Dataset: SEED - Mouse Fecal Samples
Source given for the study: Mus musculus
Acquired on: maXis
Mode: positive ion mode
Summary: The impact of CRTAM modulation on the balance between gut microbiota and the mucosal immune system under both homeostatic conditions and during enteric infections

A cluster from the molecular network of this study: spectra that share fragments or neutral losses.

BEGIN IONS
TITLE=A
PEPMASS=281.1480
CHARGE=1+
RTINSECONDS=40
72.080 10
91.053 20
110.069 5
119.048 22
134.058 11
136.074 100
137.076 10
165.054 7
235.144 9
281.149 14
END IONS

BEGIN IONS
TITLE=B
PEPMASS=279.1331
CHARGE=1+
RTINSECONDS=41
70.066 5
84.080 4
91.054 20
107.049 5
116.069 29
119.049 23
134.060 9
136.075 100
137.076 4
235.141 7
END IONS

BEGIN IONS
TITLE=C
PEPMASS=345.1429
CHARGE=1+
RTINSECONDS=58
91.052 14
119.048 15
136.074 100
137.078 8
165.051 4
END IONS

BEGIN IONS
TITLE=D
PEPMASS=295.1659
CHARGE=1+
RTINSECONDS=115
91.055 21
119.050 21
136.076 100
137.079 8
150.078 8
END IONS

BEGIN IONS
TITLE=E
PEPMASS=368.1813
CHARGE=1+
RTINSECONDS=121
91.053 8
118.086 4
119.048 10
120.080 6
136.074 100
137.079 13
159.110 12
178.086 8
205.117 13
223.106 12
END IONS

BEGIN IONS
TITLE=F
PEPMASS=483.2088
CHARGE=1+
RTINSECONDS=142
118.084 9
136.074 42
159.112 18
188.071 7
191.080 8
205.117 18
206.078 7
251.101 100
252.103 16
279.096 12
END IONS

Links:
D = B +CH4 (16.033)
D = A +CH2 (14.018)
E = D +C2H3NO2 (73.015)
C = B +C4H2O (66.010)
F = E +C4H5NO3 (115.027)

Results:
D: Peaks explained: 136.076 C8H10NO+, 119.050 C8H7O+, 91.055 C7H7+. [M+H]+ of C15H22N2O4: H-Tyr-Leu-OH, CC(C)CC(NC(=O)C(N)Cc1ccc(O)cc1)C(=O)O, or an isomer much like it. Likely class: Carboxylic acids and derivatives.
B: C14H18N2O4, [M+H]+: tyrosyl-proline or an isomer (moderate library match). c1cc(CC(N)C(=O)N2CCCC2C(=O)O)ccc1O
A: Fragment formulas: 136.074 C8H10NO+, 134.058 C8H8NO+, 119.048 C8H7O+, 91.053 C7H7+. Likely formula C14H20N2O4 ([M+H]+, ion C14H21N2O4+).
E: Assigned ions: 223.106 C11H15N2O3+, 205.117 C8H17N2O4+, 136.074 C8H10NO+, 119.048 C8H7O+. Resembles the [M+H]+ spectrum of Tyrosyl-Valine (CC(C)C(NC(=O)C(N)Cc1ccc(O)cc1)C(=O)O, m/z 281.1496); the precursor differs by +C3H5NO2. Ion C17H26N3O6+, neutral C17H25N3O6. The scaffold is a hypothesis.
C: Tentative: Tyr-Tyr (C18H20N2O5, [M+H]+), NC(Cc1ccc(O)cc1)C(=O)NC(Cc1ccc(O)cc1)C(=O)O, or a close isomer.
F: Assigned ions: 251.101 C12H15N2O4+, 205.117 C8H17N2O4+, 136.074 C8H10NO+. Likely formula C21H30N4O9 ([M+H]+, ion C21H31N4O9+).
